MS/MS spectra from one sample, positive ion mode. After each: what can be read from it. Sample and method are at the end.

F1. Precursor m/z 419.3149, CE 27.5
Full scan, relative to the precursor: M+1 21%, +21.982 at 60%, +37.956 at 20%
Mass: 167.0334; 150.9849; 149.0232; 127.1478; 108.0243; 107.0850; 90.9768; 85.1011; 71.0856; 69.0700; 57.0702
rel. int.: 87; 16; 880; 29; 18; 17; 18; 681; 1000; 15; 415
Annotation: Best formula C26H42O4 as [M+H]+; not identified further. RT 12.3 min.
Assigned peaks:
m/z 167.0334 C8H7O4+
m/z 149.0232 C8H5O3+
m/z 85.1011 C6H13+
m/z 71.0856 C5H11+
m/z 57.0702 C4H9+

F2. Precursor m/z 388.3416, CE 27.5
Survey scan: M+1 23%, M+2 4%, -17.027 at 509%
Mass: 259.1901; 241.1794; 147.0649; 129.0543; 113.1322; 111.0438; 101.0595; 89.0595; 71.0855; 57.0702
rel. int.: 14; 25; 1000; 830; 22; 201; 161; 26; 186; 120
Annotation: Ion formula C22H46NO4+; adduct and structure open. Confidence 1.00. RT 12.1 min.
Assigned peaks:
m/z 147.0649 C6H11O4+
m/z 129.0543 C6H9O3+
m/z 111.0438 C6H7O2+
m/z 101.0595 C5H9O2+
m/z 71.0855 C5H11+
m/z 57.0702 C4H9+

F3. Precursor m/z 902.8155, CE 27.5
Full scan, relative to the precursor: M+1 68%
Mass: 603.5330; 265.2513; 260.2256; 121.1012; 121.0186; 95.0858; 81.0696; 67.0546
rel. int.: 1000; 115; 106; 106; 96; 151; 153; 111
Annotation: Level 3: TG 54:3 | C57H104O6 | [M+NH4]+. RT 11.5 min.
Assigned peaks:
m/z 603.5330 C39H71O4+
m/z 265.2513 C18H33O+
m/z 121.1012 C9H13+
m/z 95.0858 C7H11+
m/z 81.0696 C6H9+
m/z 67.0546 C5H7+

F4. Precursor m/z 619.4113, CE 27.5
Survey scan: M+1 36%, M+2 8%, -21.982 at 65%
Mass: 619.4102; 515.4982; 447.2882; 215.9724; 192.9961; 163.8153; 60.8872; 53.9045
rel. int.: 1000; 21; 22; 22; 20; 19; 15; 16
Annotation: Unknown. RT 11.4 min.

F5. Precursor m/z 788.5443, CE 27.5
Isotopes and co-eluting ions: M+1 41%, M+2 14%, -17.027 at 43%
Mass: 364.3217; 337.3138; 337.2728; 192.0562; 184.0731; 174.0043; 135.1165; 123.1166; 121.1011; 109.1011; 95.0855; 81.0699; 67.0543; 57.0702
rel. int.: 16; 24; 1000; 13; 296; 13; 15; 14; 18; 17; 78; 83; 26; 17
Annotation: [M+H]+ of PS 36:2, C42H78NO10P. Confidence 0.94. RT 12.2 min.
Assigned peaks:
m/z 337.2728 C21H37O3+
m/z 95.0855 C7H11+
m/z 81.0699 C6H9+

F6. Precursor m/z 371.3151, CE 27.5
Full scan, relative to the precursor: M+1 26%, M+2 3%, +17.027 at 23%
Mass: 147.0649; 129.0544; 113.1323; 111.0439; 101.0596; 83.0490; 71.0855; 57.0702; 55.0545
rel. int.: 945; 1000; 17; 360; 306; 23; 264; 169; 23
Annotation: [M+H]+ of Di(2-ethylhexyl) adipate (C22H42O4); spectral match. CCCCC(CC)COC(=O)CCCCC(=O)OCC(CC)CCCC. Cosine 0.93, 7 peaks. RT 11.5 min.
Assigned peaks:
m/z 147.0649 C6H11O4+
m/z 129.0544 C6H9O3+
m/z 111.0439 C6H7O2+
m/z 101.0596 C5H9O2+
m/z 71.0855 C5H11+
m/z 57.0702 C4H9+ (*CCCC)
m/z 55.0545 C4H7+

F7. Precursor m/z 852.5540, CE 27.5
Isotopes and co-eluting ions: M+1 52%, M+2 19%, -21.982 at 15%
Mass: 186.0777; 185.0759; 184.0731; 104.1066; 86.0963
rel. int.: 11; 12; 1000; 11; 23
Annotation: PC 42:11, C50H78NO8P, [M+H]+; phosphatidylcholine by its class-specific fragments. RT 12.3 min.

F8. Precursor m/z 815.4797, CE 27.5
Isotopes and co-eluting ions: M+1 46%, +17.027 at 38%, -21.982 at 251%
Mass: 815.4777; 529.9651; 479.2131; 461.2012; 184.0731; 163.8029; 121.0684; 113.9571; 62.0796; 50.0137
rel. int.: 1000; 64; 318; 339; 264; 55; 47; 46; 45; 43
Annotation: Unassigned. RT 12.2 min.

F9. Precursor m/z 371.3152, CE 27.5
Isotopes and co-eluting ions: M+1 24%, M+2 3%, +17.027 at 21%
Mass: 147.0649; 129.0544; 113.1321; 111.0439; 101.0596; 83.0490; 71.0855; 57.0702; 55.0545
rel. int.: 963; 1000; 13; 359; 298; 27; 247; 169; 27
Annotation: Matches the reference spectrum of Di(2-ethylhexyl) adipate. Formula C22H42O4, ion [M+H]+, structure CCCCC(CC)COC(=O)CCCCC(=O)OCC(CC)CCCC. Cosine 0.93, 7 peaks. RT 12.0 min.
Assigned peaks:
m/z 147.0649 C6H11O4+
m/z 129.0544 C6H9O3+
m/z 111.0439 C6H7O2+
m/z 101.0596 C5H9O2+
m/z 71.0855 C5H11+
m/z 57.0702 C4H9+ (*CCCC)
m/z 55.0545 C4H7+

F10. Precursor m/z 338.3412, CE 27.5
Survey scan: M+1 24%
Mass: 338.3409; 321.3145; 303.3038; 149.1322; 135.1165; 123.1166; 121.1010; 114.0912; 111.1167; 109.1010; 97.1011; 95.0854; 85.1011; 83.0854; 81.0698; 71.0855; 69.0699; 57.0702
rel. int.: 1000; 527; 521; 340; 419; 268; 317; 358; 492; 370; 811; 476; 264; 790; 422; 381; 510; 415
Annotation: Ion formula C22H44NO+; adduct and structure open. Confidence 1.00. RT 12.4 min.
Assigned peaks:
m/z 338.3409 C22H44NO+ (precursor)
m/z 321.3145 C22H41O+
m/z 303.3038 C22H39+
m/z 149.1322 C11H17+
m/z 135.1165 C10H15+
m/z 123.1166 C9H15+
m/z 121.1010 C9H13+
m/z 114.0912 C6H12NO+
m/z 111.1167 C8H15+
m/z 109.1010 C8H13+
m/z 97.1011 C7H13+
m/z 95.0854 C7H11+
m/z 85.1011 C6H13+
m/z 83.0854 C6H11+
m/z 81.0698 C6H9+
m/z 71.0855 C5H11+
m/z 69.0699 C5H9+
m/z 57.0702 C4H9+

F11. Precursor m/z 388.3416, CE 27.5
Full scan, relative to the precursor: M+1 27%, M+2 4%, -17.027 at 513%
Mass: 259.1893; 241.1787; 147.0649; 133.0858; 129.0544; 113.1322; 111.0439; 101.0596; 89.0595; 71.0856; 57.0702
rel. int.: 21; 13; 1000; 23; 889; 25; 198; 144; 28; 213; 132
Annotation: Ion formula C22H46NO4+; adduct and structure open. Confidence 1.00. RT 12.2 min.
Assigned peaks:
m/z 147.0649 C6H11O4+
m/z 129.0544 C6H9O3+
m/z 111.0439 C6H7O2+
m/z 101.0596 C5H9O2+
m/z 71.0856 C5H11+
m/z 57.0702 C4H9+

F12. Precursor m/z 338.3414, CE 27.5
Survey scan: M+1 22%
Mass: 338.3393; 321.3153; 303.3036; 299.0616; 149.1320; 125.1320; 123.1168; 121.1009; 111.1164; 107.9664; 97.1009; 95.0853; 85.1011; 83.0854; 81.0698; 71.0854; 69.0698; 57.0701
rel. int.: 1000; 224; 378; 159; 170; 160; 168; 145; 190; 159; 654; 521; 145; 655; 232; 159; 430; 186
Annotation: Tentative: FA 22:1 amide (C22H43NO, [M+H]+). RT 11.8 min.
Assigned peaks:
m/z 338.3393 C22H44NO+ (precursor)
m/z 321.3153 C22H41O+
m/z 303.3036 C22H39+
m/z 149.1320 C11H17+
m/z 125.1320 C9H17+
m/z 123.1168 C9H15+
m/z 121.1009 C9H13+
m/z 111.1164 C8H15+
m/z 97.1009 C7H13+
m/z 95.0853 C7H11+
m/z 85.1011 C6H13+
m/z 83.0854 C6H11+
m/z 81.0698 C6H9+
m/z 71.0854 C5H11+
m/z 69.0698 C5H9+
m/z 57.0701 C4H9+

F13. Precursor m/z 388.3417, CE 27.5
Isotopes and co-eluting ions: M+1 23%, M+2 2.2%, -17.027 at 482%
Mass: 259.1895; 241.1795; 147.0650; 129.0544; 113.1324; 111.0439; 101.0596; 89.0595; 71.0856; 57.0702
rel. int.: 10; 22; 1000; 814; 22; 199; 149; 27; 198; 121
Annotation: Ion formula C22H46NO4+; adduct and structure open. Confidence 1.00. RT 11.4 min.
Assigned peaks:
m/z 147.0650 C6H11O4+
m/z 129.0544 C6H9O3+
m/z 111.0439 C6H7O2+
m/z 101.0596 C5H9O2+
m/z 71.0856 C5H11+
m/z 57.0702 C4H9+

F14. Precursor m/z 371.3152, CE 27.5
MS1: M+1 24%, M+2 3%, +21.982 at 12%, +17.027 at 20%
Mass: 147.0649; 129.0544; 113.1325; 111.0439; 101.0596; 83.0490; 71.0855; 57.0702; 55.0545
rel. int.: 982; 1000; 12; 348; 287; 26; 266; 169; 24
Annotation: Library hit: Di(2-ethylhexyl) adipate; C22H42O4; [M+H]+; CCCCC(CC)COC(=O)CCCCC(=O)OCC(CC)CCCC. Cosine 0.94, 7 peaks. RT 11.8 min.
Assigned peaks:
m/z 147.0649 C6H11O4+
m/z 129.0544 C6H9O3+
m/z 111.0439 C6H7O2+
m/z 101.0596 C5H9O2+
m/z 71.0855 C5H11+
m/z 57.0702 C4H9+ (*CCCC)
m/z 55.0545 C4H7+

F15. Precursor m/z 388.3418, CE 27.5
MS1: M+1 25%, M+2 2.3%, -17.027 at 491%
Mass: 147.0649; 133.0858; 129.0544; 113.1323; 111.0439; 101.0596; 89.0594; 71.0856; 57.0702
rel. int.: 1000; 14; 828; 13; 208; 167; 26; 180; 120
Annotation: Ion formula C22H46NO4+; adduct and structure open. Confidence 1.00. RT 11.6 min.
Assigned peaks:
m/z 147.0649 C6H11O4+
m/z 129.0544 C6H9O3+
m/z 111.0439 C6H7O2+
m/z 101.0596 C5H9O2+
m/z 71.0856 C5H11+
m/z 57.0702 C4H9+

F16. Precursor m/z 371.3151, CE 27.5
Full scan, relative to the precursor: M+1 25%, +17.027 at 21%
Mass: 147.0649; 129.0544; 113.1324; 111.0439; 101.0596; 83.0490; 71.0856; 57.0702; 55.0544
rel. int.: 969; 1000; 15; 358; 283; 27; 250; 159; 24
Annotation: Level 2: Di(2-ethylhexyl) adipate | C22H42O4 | [M+H]+ | CCCCC(CC)COC(=O)CCCCC(=O)OCC(CC)CCCC. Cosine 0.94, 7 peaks. RT 12.2 min.
Assigned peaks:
m/z 147.0649 C6H11O4+
m/z 129.0544 C6H9O3+
m/z 111.0439 C6H7O2+
m/z 101.0596 C5H9O2+
m/z 71.0856 C5H11+
m/z 57.0702 C4H9+ (*CCCC)
m/z 55.0544 C4H7+

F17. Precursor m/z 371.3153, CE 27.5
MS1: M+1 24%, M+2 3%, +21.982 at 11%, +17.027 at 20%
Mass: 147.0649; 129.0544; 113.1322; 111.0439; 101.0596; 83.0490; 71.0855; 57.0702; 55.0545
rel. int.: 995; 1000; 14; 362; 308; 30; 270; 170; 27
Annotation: Putatively Di(2-ethylhexyl) adipate (C22H42O4, [M+H]+): C(=O)(CCCCC(=O)OCC(CC)CCCC)OCC(CC)CCCC. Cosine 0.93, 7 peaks. RT 11.3 min.
Assigned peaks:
m/z 147.0649 C6H11O4+
m/z 129.0544 C6H9O3+
m/z 111.0439 C6H7O2+
m/z 101.0596 C5H9O2+
m/z 71.0855 C5H11+
m/z 57.0702 C4H9+ (*CCCC)
m/z 55.0545 C4H7+

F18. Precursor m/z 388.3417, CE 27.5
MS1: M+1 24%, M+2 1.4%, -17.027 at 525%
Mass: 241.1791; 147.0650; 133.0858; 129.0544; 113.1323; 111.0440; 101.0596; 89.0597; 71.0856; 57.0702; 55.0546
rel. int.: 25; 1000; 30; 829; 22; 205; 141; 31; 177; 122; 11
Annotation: Ion formula C22H46NO4+; adduct and structure open. Confidence 1.00. RT 11.9 min.
Assigned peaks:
m/z 147.0650 C6H11O4+
m/z 129.0544 C6H9O3+
m/z 111.0440 C6H7O2+
m/z 101.0596 C5H9O2+
m/z 71.0856 C5H11+
m/z 57.0702 C4H9+

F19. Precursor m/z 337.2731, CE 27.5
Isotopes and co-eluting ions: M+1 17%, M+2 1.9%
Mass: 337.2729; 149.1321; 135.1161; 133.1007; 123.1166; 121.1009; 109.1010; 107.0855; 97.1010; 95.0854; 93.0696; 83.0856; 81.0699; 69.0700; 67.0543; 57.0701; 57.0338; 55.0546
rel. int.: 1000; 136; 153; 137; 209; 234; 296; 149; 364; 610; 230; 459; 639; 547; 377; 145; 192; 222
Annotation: Ion formula C21H37O3+; adduct and structure open. Confidence 1.00. RT 12.4 min.
Assigned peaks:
m/z 337.2729 C21H37O3+ (precursor)
m/z 149.1321 C11H17+
m/z 135.1161 C10H15+
m/z 133.1007 C10H13+
m/z 123.1166 C9H15+
m/z 121.1009 C9H13+
m/z 109.1010 C8H13+
m/z 107.0855 C8H11+
m/z 97.1010 C7H13+
m/z 95.0854 C7H11+
m/z 93.0696 C7H9+
m/z 83.0856 C6H11+
m/z 81.0699 C6H9+
m/z 69.0700 C5H9+
m/z 67.0543 C5H7+
m/z 57.0701 C4H9+
m/z 57.0338 C3H5O+
m/z 55.0546 C4H7+

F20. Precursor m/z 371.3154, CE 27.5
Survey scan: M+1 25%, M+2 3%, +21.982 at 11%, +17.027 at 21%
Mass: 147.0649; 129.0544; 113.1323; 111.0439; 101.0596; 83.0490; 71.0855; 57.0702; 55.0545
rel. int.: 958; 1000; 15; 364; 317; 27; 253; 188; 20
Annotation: [M+H]+ of Di(2-ethylhexyl) adipate (C22H42O4); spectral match. CCCCC(CC)COC(=O)CCCCC(=O)OCC(CC)CCCC. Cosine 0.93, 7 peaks. RT 11.6 min.
Assigned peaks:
m/z 147.0649 C6H11O4+
m/z 129.0544 C6H9O3+
m/z 111.0439 C6H7O2+
m/z 101.0596 C5H9O2+
m/z 71.0855 C5H11+
m/z 57.0702 C4H9+ (*CCCC)
m/z 55.0545 C4H7+

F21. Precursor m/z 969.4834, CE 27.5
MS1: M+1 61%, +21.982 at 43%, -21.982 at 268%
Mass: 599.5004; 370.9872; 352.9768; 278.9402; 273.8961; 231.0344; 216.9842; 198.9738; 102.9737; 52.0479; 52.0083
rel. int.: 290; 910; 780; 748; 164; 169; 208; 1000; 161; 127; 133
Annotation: Not annotated. RT 11.6 min.

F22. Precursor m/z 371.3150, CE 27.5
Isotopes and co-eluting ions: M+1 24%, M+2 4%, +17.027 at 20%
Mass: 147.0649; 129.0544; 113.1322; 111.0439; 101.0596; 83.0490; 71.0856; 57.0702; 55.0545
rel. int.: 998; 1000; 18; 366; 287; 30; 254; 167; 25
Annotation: [M+H]+ of Di(2-ethylhexyl) adipate (C22H42O4); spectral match. CCCCC(CC)COC(=O)CCCCC(=O)OCC(CC)CCCC. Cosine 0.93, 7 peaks. RT 12.3 min.
Assigned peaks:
m/z 147.0649 C6H11O4+
m/z 129.0544 C6H9O3+
m/z 111.0439 C6H7O2+
m/z 101.0596 C5H9O2+
m/z 71.0856 C5H11+
m/z 57.0702 C4H9+ (*CCCC)
m/z 55.0545 C4H7+

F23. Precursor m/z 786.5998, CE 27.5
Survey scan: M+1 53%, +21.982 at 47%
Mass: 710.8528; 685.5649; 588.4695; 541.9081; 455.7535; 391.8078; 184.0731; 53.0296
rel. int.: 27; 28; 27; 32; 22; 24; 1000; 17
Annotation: phosphatidylcholine; PC 36:2; C44H84NO8P; [M+H]+. RT 11.4 min.

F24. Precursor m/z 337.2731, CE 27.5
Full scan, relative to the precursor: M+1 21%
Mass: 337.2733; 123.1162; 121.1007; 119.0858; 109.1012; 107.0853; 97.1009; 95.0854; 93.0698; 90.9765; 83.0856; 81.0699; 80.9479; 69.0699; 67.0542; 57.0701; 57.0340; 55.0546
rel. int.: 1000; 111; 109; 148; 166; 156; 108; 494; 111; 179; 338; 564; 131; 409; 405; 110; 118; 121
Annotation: Ion formula C21H37O3+; adduct and structure open. Confidence 1.00. RT 11.4 min.
Assigned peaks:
m/z 337.2733 C21H37O3+ (precursor)
m/z 123.1162 C9H15+
m/z 121.1007 C9H13+
m/z 119.0858 C9H11+
m/z 109.1012 C8H13+
m/z 107.0853 C8H11+
m/z 97.1009 C7H13+
m/z 95.0854 C7H11+
m/z 93.0698 C7H9+
m/z 83.0856 C6H11+
m/z 81.0699 C6H9+
m/z 69.0699 C5H9+
m/z 67.0542 C5H7+
m/z 57.0701 C4H9+
m/z 57.0340 C3H5O+
m/z 55.0546 C4H7+

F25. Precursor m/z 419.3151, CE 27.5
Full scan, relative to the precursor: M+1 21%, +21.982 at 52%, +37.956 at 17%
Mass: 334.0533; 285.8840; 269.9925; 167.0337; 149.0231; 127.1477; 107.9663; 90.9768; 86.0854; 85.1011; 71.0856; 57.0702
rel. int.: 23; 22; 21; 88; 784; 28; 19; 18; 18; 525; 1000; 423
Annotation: Level 4: C26H42O4 | [M+H]+. RT 12.2 min.
Assigned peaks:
m/z 167.0337 C8H7O4+
m/z 149.0231 C8H5O3+
m/z 85.1011 C6H13+
m/z 71.0856 C5H11+
m/z 57.0702 C4H9+

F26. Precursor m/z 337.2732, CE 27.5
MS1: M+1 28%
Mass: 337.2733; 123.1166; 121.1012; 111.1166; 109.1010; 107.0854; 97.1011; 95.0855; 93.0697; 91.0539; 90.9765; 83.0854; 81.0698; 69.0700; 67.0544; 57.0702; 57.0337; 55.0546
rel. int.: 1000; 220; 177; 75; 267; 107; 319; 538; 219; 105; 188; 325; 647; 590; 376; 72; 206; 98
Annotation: Ion formula C21H37O3+; adduct and structure open. Confidence 1.00. RT 12.2 min.
Assigned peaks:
m/z 337.2733 C21H37O3+ (precursor)
m/z 123.1166 C9H15+
m/z 121.1012 C9H13+
m/z 111.1166 C8H15+
m/z 109.1010 C8H13+
m/z 107.0854 C8H11+
m/z 97.1011 C7H13+
m/z 95.0855 C7H11+
m/z 93.0697 C7H9+
m/z 91.0539 C7H7+
m/z 83.0854 C6H11+
m/z 81.0698 C6H9+
m/z 69.0700 C5H9+
m/z 67.0544 C5H7+
m/z 57.0702 C4H9+
m/z 57.0337 C3H5O+
m/z 55.0546 C4H7+

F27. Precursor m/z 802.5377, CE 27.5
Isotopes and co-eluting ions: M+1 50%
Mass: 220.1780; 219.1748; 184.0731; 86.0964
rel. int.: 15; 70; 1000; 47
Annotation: C46H77NO8P+; most likely C46H76NO8P as [M+H]+. No structure assigned. Confidence 0.99. RT 12.1 min.
Assigned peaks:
m/z 219.1748 C15H23O+
m/z 86.0964 C5H12N+

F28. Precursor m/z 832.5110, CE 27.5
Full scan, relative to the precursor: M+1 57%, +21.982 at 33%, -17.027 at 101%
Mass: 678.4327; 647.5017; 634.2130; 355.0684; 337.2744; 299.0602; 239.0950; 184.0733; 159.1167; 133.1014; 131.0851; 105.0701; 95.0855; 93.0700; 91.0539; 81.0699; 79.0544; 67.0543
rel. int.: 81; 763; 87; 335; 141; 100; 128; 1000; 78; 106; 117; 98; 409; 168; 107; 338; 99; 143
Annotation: PS 40:8, C46H74NO10P, [M+H]+; phosphatidylserine by its class-specific fragments. Sum composition; the individual chains are not resolved. RT 12.3 min.
Assigned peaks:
m/z 678.4327 C34H65NO10P+
m/z 337.2744 C21H37O3+
m/z 159.1167 C12H15+
m/z 133.1014 C10H13+
m/z 131.0851 C10H11+
m/z 105.0701 C8H9+
m/z 95.0855 C7H11+
m/z 93.0700 C7H9+
m/z 91.0539 C7H7+
m/z 81.0699 C6H9+
m/z 79.0544 C6H7+
m/z 67.0543 C5H7+

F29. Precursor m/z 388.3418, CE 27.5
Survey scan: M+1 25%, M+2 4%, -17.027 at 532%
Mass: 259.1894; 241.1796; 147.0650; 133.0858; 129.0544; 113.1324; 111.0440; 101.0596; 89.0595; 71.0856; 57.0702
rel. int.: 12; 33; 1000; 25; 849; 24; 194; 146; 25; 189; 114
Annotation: Ion formula C22H46NO4+; adduct and structure open. Class: Fatty Acyls. Confidence 1.00. RT 11.7 min.
Assigned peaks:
m/z 147.0650 C6H11O4+
m/z 129.0544 C6H9O3+
m/z 111.0440 C6H7O2+
m/z 101.0596 C5H9O2+
m/z 71.0856 C5H11+
m/z 57.0702 C4H9+

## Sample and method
MS platform: Thermo Q Exactive Orbitrap
Sample metadata: method: positive mode; run type: pooled QC; genotype: WT; treatment: High Fat Diet; chromatography: Reversed phase; Imtakt Cadenza CD-C18 (150 x 2.1mm, 3um)
Data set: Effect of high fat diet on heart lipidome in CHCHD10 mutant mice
